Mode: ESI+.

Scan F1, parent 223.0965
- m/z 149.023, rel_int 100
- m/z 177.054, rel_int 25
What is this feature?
The ion is C12H15O4+. Estimated probability 1.00. RT = 8.9 min.
Annotated peaks: 149.023 = C8H5O3+ (C4H10O lost); 177.054 = C10H9O3+ (C2H6O lost)

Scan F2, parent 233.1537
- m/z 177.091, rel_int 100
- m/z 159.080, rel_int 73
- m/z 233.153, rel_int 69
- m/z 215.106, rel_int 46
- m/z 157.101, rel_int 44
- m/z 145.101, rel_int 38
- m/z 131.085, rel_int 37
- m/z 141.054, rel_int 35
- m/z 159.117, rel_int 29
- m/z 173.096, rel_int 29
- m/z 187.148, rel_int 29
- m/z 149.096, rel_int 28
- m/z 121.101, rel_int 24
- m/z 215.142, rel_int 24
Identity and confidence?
The ion is C15H21O2+. Estimated probability 1.00. RT = 9.0 min.
Annotated peaks: 121.101 = C9H13+ (C6H8O2 lost); 131.085 = C10H11+ (C5H10O2 lost); 149.096 = C10H13O+ (C5H8O lost); 157.101 = C12H13+ (C3H8O2 lost); 159.080 = C11H11O+ (C4H10O lost); 159.117 = C12H15+ (C3H6O2 lost); 173.096 = C12H13O+ (C3H8O lost); 177.091 = C11H13O2+ (C4H8 lost); 187.148 = C14H19+ (CH2O2 lost); 215.142 = C15H19O+ (H2O lost); 233.153 = precursor

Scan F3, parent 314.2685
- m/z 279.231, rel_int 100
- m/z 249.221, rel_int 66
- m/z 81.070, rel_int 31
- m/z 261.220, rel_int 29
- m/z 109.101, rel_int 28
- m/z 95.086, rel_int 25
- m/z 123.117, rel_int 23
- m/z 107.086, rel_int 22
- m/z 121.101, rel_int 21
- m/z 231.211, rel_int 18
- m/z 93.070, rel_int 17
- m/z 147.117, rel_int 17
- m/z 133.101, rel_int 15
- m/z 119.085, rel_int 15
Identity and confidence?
The ion is C18H36NO3+. Estimated probability 1.00. RT = 9.8 min.
Annotated peaks: 81.070 = C6H9+; 93.070 = C7H9+; 95.086 = C7H11+; 107.086 = C8H11+; 109.101 = C8H13+; 119.085 = C9H11+ (C9H25NO3 lost); 121.101 = C9H13+ (C9H23NO3 lost); 123.117 = C9H15+ (C9H21NO3 lost); 147.117 = C11H15+ (C7H21NO3 lost); 231.211 = C17H27+ (CH9NO3 lost); 249.221 = C17H29O+ (CH7NO2 lost); 261.220 = C18H29O+ (2 H2O + NH3 lost); 279.231 = C18H31O2+ (H2O + NH3 lost)

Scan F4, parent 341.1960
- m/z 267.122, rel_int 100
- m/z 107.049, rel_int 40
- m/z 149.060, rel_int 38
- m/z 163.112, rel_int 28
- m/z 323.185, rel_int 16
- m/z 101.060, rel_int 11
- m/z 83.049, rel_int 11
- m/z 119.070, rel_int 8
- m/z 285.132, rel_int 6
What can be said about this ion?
The ion is C18H29O6+. Class: Benzene and substituted derivatives. Estimated probability 1.00. RT = 9.3 min.
Annotated peaks: 83.049 = C5H7O+; 101.060 = C5H9O2+; 107.049 = C7H7O+; 119.070 = C5H11O3+; 149.060 = C9H9O2+ (C9H20O4 lost); 163.112 = C11H15O+ (C7H14O5 lost); 267.122 = C14H19O5+ (C4H10O lost); 285.132 = C14H21O6+ (C4H8 lost); 323.185 = C18H27O5+ (H2O lost)

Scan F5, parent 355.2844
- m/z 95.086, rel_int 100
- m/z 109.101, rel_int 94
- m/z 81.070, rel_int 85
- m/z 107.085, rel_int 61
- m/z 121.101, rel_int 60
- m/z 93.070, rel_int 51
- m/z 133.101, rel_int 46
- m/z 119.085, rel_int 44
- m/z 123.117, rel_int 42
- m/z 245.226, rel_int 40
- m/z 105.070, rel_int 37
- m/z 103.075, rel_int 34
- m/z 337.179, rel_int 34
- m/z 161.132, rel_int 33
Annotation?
Tentative: MG 18:2 (C21H38O4, [M+H]+). RT = 10.1 min.
Annotated peaks: 81.070 = C6H9+; 93.070 = C7H9+; 95.086 = C7H11+; 105.070 = C8H9+; 107.085 = C8H11+; 109.101 = C8H13+; 119.085 = C9H11+; 121.101 = C9H13+; 123.117 = C9H15+; 161.132 = C12H17+ (C9H22O4 lost); 245.226 = C18H29+ (C3H10O4 lost)

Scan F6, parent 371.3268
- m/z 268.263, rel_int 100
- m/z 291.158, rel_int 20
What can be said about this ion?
The ion is C21H43N2O3+. Estimated probability 1.00. RT = 9.6 min.
Annotated peaks: 268.263 = C17H34NO+ (C4H9NO2 lost)

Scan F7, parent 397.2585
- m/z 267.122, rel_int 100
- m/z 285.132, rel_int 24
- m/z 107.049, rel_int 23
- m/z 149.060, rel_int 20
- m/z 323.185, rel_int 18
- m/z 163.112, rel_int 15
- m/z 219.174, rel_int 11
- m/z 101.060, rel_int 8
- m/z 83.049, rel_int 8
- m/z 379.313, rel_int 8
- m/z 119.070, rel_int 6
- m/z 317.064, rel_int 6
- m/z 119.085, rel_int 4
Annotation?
Likely formula C22H36O6 ([M+H]+, ion C22H37O6+). Estimated probability 0.91. RT = 9.3 min.
Annotated peaks: 83.049 = C5H7O+; 101.060 = C5H9O2+; 107.049 = C7H7O+; 119.070 = C5H11O3+; 119.085 = C9H11+; 149.060 = C9H9O2+; 163.112 = C11H15O+; 219.174 = C15H23O+ (C7H14O5 lost); 267.122 = C14H19O5+ (C8H18O lost); 285.132 = C14H21O6+ (C8H16 lost); 323.185 = C18H27O5+ (C4H10O lost)
Chance of each structure for C22H36O6 [M+H]+: CC(C)(C)c1cc(CCC(=O)OCC(CO)(CO)CO)cc(C(C)(C)C)c1O 44%; none of these 56%

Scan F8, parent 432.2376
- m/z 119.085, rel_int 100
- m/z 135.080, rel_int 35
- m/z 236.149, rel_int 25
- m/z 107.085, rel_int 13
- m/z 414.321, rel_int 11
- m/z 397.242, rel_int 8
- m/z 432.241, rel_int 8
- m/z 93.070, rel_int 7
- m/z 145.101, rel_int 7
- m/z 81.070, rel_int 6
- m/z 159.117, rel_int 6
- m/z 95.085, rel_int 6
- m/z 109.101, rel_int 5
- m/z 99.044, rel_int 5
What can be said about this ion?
The ion is C24H34NO6+. Estimated probability 0.99. RT = 9.6 min.
Annotated peaks: 81.070 = C6H9+; 93.070 = C7H9+; 95.085 = C7H11+; 99.044 = C5H7O2+; 107.085 = C8H11+; 109.101 = C8H13+; 119.085 = C9H11+; 135.080 = C9H11O+; 159.117 = C12H15+; 236.149 = C10H22NO5+ (C14H12O lost); 432.241 = precursor

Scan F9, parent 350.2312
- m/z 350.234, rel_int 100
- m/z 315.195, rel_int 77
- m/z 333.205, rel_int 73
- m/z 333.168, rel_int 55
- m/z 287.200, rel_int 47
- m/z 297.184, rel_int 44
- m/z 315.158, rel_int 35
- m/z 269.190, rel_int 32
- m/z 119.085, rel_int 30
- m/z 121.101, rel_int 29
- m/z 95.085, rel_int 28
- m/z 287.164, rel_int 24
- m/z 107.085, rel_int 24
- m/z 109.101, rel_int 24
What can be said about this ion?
Likely formula C20H28O4 ([M+NH4]+, ion C20H32NO4+). Estimated probability 0.97. RT = 8.9 min.
Annotated peaks: 95.085 = C7H11+; 107.085 = C8H11+; 109.101 = C8H13+; 119.085 = C9H11+; 121.101 = C9H13+; 269.190 = C19H25O+ (CH7NO3 lost); 287.164 = C18H23O3+ (C2H9NO lost); 287.200 = C19H27O2+ (CH5NO2 lost); 297.184 = C20H25O2+ (2 H2O + NH3 lost); 315.195 = C20H27O3+ (H2O + NH3 lost); 333.205 = C20H29O4+ (NH3 lost); 350.234 = precursor

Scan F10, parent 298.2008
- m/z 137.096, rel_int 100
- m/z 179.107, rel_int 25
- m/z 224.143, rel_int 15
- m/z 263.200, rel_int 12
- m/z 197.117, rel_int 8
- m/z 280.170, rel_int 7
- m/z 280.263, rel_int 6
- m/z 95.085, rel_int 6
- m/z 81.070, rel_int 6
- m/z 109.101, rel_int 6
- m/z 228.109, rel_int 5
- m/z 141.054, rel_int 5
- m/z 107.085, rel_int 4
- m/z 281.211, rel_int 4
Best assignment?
Likely formula C16H24O4 ([M+NH4]+, ion C16H28NO4+). Estimated probability 0.92. RT = 9.8 min.
Annotated peaks: 81.070 = C6H9+; 95.085 = C7H11+; 107.085 = C8H11+ (C8H17NO4 lost); 109.101 = C8H13+ (C8H15NO4 lost); 137.096 = C9H13O+ (C7H15NO3 lost); 141.054 = C7H9O3+ (C9H19NO lost); 179.107 = C11H15O2+ (C5H13NO2 lost); 197.117 = C11H17O3+ (C5H11NO lost)

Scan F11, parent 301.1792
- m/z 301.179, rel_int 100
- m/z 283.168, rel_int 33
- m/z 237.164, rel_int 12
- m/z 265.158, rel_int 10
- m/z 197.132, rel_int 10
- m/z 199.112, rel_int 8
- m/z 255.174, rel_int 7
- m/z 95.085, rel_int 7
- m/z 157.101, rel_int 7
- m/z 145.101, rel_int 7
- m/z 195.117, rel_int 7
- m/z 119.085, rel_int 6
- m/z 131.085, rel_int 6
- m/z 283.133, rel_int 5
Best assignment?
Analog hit: 3,8,12,16-tetramethyl-7,18-dioxatricyclo[13.3.0.06,8]octadeca-2,11,15-trien-17-one | CC1=CCCC2(C)OC2CCC(C)=CC2OC(=O)C(C)=C2CC1 | [M+H]+ | delta -16.0313 | -CH4. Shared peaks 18, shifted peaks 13. That gives C19H24O3 ([M+H]+). Treat the relationship as a lead only. RT = 8.5 min.
Annotated peaks: 95.085 = C7H11+; 119.085 = C9H11+ (C10H14O3 lost); 131.085 = C10H11+ (C9H14O3 lost); 157.101 = C12H13+ (C7H12O3 lost); 195.117 = C15H15+ (C4H10O3 lost); 197.132 = C15H17+ (C4H8O3 lost); 237.164 = C18H21+ (CH2O2 + H2O lost); 255.174 = C18H23O+ (CH2O2 lost); 265.158 = C19H21O+ (2 H2O lost); 283.168 = C19H23O2+ (H2O lost); 301.179 = precursor

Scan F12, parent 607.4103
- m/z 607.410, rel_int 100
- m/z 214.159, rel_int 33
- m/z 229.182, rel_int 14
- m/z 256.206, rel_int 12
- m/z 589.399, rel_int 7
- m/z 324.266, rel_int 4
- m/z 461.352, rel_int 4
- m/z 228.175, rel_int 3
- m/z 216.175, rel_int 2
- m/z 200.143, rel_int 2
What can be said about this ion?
Level 4: C37H54N2O5 | [M+H]+. RT = 8.5 min.
Annotated peaks: 200.143 = C14H18N+; 214.159 = C15H20N+; 216.175 = C15H22N+; 228.175 = C16H22N+; 229.182 = C16H23N+•; 256.206 = C18H26N+; 461.352 = C31H45N2O+ (C6H10O4 lost); 589.399 = C37H53N2O4+ (H2O lost); 607.410 = precursor

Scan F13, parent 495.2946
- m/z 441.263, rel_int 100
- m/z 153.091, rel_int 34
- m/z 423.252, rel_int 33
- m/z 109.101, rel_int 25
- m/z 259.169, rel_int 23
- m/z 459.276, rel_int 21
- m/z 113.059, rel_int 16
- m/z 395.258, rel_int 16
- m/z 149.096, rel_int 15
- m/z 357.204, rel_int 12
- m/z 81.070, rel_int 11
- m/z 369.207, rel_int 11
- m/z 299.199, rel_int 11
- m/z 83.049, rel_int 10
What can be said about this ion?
The ion is C27H43O8+. Estimated probability 0.99. RT = 9.6 min.
Annotated peaks: 81.070 = C6H9+; 83.049 = C5H7O+; 109.101 = C8H13+; 113.059 = C6H9O2+; 149.096 = C10H13O+; 153.091 = C9H13O2+; 259.169 = C17H23O2+; 299.199 = C20H27O2+ (C7H16O6 lost); 395.258 = C26H35O3+ (CH8O5 lost); 423.252 = C27H35O4+ (H8O4 lost); 441.263 = C27H37O5+ (3 H2O lost)

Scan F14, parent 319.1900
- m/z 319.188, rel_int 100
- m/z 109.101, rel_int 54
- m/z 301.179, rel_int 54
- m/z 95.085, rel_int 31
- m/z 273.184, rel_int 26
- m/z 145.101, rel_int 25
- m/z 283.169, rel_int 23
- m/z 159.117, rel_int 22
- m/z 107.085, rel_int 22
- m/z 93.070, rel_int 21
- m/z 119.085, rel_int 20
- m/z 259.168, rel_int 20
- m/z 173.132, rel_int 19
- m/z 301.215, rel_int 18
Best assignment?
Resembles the [M+H-H2O]+ spectrum of 12,15-dihydroxy-7-methyl-8-oxabicyclo[11.3.0]hexadeca-2,10-dien-9-one (CC1CCCC=CC2CC(O)CC2C(O)C=CC(=O)O1, m/z 263.1642); the precursor differs by +C3H4O. (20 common, 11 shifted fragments) That gives C19H27O4+. The formula is firmer than the structure. RT = 9.1 min.
Annotated peaks: 93.070 = C7H9+; 95.085 = C7H11+; 107.085 = C8H11+; 109.101 = C8H13+; 119.085 = C9H11+; 159.117 = C12H15+ (C7H12O4 lost); 173.132 = C13H17+ (C6H10O4 lost); 273.184 = C18H25O2+ (CH2O2 lost); 283.169 = C19H23O2+ (2 H2O lost); 301.179 = C19H25O3+ (H2O lost); 319.188 = precursor

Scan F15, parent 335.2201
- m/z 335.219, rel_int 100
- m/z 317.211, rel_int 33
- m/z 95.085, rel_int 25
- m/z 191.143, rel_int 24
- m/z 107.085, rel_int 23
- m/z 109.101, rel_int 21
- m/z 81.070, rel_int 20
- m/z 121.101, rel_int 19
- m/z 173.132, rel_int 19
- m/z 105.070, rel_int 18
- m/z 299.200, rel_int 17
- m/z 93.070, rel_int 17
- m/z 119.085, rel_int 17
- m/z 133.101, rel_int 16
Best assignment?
Level 3: related to the [M+H-2H2O]+ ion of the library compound, CC1CCC2(CO)C(C(=O)O)=CCCC2C1(C)CCC(CO)CCO, with +O (+15.9949 Da). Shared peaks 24, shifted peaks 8. Ion formula C20H31O4+. The link is tentative. RT = 10.0 min.
Annotated peaks: 81.070 = C6H9+; 93.070 = C7H9+; 95.085 = C7H11+; 105.070 = C8H9+; 107.085 = C8H11+; 109.101 = C8H13+; 119.085 = C9H11+; 121.101 = C9H13+; 173.132 = C13H17+ (C7H14O4 lost); 191.143 = C13H19O+ (C7H12O3 lost); 299.200 = C20H27O2+ (2 H2O lost); 317.211 = C20H29O3+ (H2O lost); 335.219 = precursor

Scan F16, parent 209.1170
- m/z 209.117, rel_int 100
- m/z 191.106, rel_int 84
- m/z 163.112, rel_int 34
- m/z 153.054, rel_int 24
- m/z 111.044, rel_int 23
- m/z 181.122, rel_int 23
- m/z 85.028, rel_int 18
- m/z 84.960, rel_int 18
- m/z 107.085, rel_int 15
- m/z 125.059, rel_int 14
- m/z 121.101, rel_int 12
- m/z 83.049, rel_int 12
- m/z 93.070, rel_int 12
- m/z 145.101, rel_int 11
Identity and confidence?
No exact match. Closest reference: 5-(6-Methyl-6-hydroxyheptyl)furan-2(5H)-one, CC(C)(O)CCCCCC1C=CC(=O)O1 ([M+H-H2O]+ 195.1380), shifted by +13.9793 (+O -H2). (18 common, 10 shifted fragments) Ion formula C12H17O3+. The formula is firmer than the structure. RT = 10.1 min.
Annotated peaks: 83.049 = C5H7O+ (C7H10O2 lost); 93.070 = C7H9+ (C5H8O3 lost); 107.085 = C8H11+ (C4H6O3 lost); 111.044 = C6H7O2+ (C6H10O lost); 121.101 = C9H13+ (C3H4O3 lost); 125.059 = C7H9O2+ (C5H8O lost); 153.054 = C8H9O3+ (C4H8 lost); 163.112 = C11H15O+ (CH2O2 lost); 191.106 = C12H15O2+ (H2O lost); 209.117 = precursor

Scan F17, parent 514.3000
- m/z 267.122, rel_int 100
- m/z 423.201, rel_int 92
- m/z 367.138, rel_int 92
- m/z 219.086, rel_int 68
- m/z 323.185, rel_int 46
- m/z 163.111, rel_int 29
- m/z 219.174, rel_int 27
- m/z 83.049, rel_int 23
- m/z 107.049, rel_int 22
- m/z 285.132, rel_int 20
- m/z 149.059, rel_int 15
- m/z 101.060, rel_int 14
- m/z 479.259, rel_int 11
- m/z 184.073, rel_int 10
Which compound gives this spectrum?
Likely formula C26H40O9 ([M+NH4]+, ion C26H44NO9+). Estimated probability 0.97. RT = 9.5 min.
Annotated peaks: 83.049 = C5H7O+; 101.060 = C5H9O2+; 107.049 = C7H7O+; 149.059 = C9H9O2+; 163.111 = C11H15O+; 184.073 = C9H12O4+•; 219.086 = C9H15O6+; 219.174 = C15H23O+; 267.122 = C14H19O5+; 285.132 = C14H21O6+; 323.185 = C18H27O5+ (C8H17NO4 lost)
Chance of each structure for C26H40O9 [M+NH4]+: CC(C)(C)c1cc(CCC(=O)OCC(CO)(CO)COC(=O)CCC(=O)O)cc(C(C)(C)C)c1O (in silico) 17%; none of these 83%

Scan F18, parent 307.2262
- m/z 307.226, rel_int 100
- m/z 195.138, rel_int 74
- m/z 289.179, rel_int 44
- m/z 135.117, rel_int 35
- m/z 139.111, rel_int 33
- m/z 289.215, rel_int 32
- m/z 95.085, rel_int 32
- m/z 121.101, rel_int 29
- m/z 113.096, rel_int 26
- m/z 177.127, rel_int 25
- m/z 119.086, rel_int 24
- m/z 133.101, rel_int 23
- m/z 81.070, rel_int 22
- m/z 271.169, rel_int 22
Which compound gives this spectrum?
The ion is C19H31O3+. Estimated probability 1.00. RT = 9.7 min.
Annotated peaks: 81.070 = C6H9+; 95.085 = C7H11+; 113.096 = C7H13O+ (C12H18O2 lost); 119.086 = C9H11+ (C10H20O3 lost); 121.101 = C9H13+ (C10H18O3 lost); 135.117 = C10H15+ (C9H16O3 lost); 139.111 = C9H15O+ (C10H16O2 lost); 177.127 = C12H17O+ (C7H14O2 lost); 195.138 = C12H19O2+ (C7H12O lost); 289.215 = C19H29O2+ (H2O lost); 307.226 = precursor

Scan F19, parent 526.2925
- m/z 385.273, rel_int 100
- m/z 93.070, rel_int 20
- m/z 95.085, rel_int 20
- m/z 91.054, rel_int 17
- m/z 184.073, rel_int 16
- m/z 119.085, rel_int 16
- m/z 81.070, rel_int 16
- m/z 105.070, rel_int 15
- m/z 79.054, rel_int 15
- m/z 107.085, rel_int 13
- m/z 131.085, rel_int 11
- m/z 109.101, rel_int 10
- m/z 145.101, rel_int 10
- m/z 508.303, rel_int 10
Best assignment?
The ion is C27H45NO7P+. Estimated probability 0.97. RT = 9.9 min.
Annotated peaks: 79.054 = C6H7+; 81.070 = C6H9+; 91.054 = C7H7+; 93.070 = C7H9+; 95.085 = C7H11+; 105.070 = C8H9+; 107.085 = C8H11+; 109.101 = C8H13+; 119.085 = C9H11+; 131.085 = C10H11+; 184.073 = C5H15NO4P+; 385.273 = C25H37O3+ (C2H8NO4P lost)

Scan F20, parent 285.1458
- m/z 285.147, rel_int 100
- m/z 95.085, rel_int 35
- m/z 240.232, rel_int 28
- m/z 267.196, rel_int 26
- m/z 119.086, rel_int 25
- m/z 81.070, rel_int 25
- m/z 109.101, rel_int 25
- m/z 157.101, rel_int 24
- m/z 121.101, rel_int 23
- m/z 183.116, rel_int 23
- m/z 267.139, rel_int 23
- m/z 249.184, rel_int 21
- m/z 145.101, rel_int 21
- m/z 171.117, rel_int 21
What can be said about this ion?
The ion is C16H22NaO3+. Another ion of the same compound would help confirm this. Estimated probability 0.98. RT = 9.4 min.
Annotated peaks: 81.070 = C6H9+; 95.085 = C7H11+ (C9H11NaO3 lost); 109.101 = C8H13+ (C8H9NaO3 lost); 119.086 = C9H11+ (C7H11NaO3 lost); 121.101 = C9H13+ (C7H9NaO3 lost); 157.101 = C12H13+ (C4H9NaO3 lost); 171.117 = C13H15+ (C3H7NaO3 lost); 183.116 = C14H15+ (C2H7NaO3 lost); 285.147 = precursor
